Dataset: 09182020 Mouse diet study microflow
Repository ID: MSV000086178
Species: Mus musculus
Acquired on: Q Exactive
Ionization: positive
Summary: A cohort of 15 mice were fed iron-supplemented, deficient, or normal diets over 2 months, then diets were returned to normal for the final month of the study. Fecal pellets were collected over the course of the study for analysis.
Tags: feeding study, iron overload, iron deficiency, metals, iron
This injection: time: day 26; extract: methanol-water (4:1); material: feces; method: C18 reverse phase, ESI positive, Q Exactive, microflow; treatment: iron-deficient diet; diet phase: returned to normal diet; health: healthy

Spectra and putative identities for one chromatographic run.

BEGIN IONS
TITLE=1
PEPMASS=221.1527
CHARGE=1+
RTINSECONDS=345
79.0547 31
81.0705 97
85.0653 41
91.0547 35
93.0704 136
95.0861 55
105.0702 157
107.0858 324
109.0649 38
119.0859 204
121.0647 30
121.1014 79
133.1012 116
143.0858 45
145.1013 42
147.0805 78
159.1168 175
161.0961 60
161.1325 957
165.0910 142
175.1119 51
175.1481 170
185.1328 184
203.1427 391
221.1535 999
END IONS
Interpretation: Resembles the [M+H-H2O]+ spectrum of Walleminone (C=C1CC(O)C(O)C(C)C(=O)CC2C1CC2(C)C, m/z 235.1693); the precursor differs by -CH2. That gives C14H21O2+. The link is tentative.
Peak assignments: 79.0547 C6H7+; 81.0705 C6H9+; 91.0547 C7H7+; 93.0704 C7H9+; 95.0861 C7H11+; 105.0702 C8H9+; 107.0858 C8H11+; 109.0649 C7H9O+; 119.0859 C9H11+; 121.0647 C8H9O+; 133.1012 C10H13+; 143.0858 C11H11+; 145.1013 C11H13+; 147.0805 C10H11O+; 159.1168 C12H15+; 161.0961 C11H13O+; 161.1325 C12H17+; 165.0910 C10H13O2+; 175.1119 C12H15O+; 175.1481 C13H19+; 185.1328 C14H17+; 203.1427 C14H19O+; 221.1535 C14H21O2+ (precursor)

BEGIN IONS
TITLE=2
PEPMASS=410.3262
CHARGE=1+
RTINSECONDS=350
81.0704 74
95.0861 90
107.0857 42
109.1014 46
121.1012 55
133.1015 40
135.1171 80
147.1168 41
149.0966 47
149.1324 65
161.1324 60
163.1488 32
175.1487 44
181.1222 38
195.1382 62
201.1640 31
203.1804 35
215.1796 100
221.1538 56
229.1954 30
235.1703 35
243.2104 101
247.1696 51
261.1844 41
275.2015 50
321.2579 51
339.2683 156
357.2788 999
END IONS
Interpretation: [M+NH4]+ of C24H40O4. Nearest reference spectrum Deoxycholic acid, CC(CCC(=O)O)C1CCC2C3CCC4CC(O)CCC4(C)C3CC(O)C12C; the fit is partial, so an isomer is as likely. Alternative with the same formula: ChenoDeoxyCholic acid (CC(CCC(=O)O)C1CCC2C3C(O)CC4CC(O)CCC4(C)C3CCC12C). (Steroids and steroid derivatives).
Peak assignments: 81.0704 C6H9+; 95.0861 C7H11+; 107.0857 C8H11+; 109.1014 C8H13+; 133.1015 C10H13+; 135.1171 C10H15+; 147.1168 C11H15+; 149.1324 C11H17+; 161.1324 C12H17+; 163.1488 C12H19+; 175.1487 C13H19+; 181.1222 C11H17O2+; 195.1382 C12H19O2+; 201.1640 C15H21+; 215.1796 C16H23+; 221.1538 C14H21O2+; 321.2579 C24H33+; 339.2683 C24H35O+; 357.2788 C24H37O2+

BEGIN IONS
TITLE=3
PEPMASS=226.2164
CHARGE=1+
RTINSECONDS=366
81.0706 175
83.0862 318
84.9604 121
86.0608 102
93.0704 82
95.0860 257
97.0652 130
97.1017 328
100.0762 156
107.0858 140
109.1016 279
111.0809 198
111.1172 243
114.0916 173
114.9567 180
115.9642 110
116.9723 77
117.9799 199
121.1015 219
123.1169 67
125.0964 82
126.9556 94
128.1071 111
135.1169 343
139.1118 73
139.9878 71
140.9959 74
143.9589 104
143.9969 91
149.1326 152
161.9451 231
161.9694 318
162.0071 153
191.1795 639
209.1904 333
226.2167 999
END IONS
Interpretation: Ion formula C14H28NO+; adduct and structure open.
Peak assignments: 81.0706 C6H9+; 83.0862 C6H11+; 86.0608 C4H8NO+; 93.0704 C7H9+; 95.0860 C7H11+; 97.0652 C6H9O+; 97.1017 C7H13+; 100.0762 C5H10NO+; 107.0858 C8H11+; 109.1016 C8H13+; 111.0809 C7H11O+; 111.1172 C8H15+; 114.0916 C6H12NO+; 123.1169 C9H15+; 125.0964 C8H13O+; 128.1071 C7H14NO+; 139.1118 C9H15O+; 149.1326 C11H17+; 191.1795 C14H23+; 209.1904 C14H25O+; 226.2167 C14H28NO+ (precursor)

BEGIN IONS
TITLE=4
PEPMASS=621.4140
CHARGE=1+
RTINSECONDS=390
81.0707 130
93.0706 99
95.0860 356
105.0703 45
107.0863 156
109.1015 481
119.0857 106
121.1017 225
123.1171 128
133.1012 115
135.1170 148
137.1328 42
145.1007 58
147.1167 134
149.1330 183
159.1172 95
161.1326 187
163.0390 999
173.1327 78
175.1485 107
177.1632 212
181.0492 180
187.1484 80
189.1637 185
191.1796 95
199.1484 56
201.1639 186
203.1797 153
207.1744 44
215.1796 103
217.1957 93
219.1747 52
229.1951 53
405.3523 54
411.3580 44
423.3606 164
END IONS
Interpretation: Ion C39H57O6+, likely [M+H]+ of C39H56O6; structure open. Likely class: Prenol lipids.
Peak assignments: 81.0707 C6H9+; 93.0706 C7H9+; 95.0860 C7H11+; 105.0703 C8H9+; 107.0863 C8H11+; 109.1015 C8H13+; 119.0857 C9H11+; 123.1171 C9H15+; 133.1012 C10H13+; 135.1170 C10H15+; 137.1328 C10H17+; 145.1007 C11H13+; 147.1167 C11H15+; 149.1330 C11H17+; 159.1172 C12H15+; 161.1326 C12H17+; 163.0390 C9H7O3+; 173.1327 C13H17+; 175.1485 C13H19+; 177.1632 C13H21+; 181.0492 C9H9O4+; 187.1484 C14H19+; 189.1637 C14H21+; 191.1796 C14H23+; 199.1484 C15H19+; 201.1639 C15H21+; 203.1797 C15H23+; 207.1744 C14H23O+; 215.1796 C16H23+; 217.1957 C16H25+; 219.1747 C15H23O+; 229.1951 C17H25+; 405.3523 C30H45+

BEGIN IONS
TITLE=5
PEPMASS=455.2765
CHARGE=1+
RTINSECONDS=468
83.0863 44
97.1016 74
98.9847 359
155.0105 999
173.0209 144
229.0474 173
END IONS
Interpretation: Ion formula C21H44O8P+; adduct and structure open. Likely class: Glycerophospholipids.
Peak assignments: 83.0863 C6H11+; 97.1016 C7H13+; 98.9847 H4O4P+; 155.0105 C3H8O5P+; 173.0209 C3H10O6P+; 229.0474 C6H14O7P+
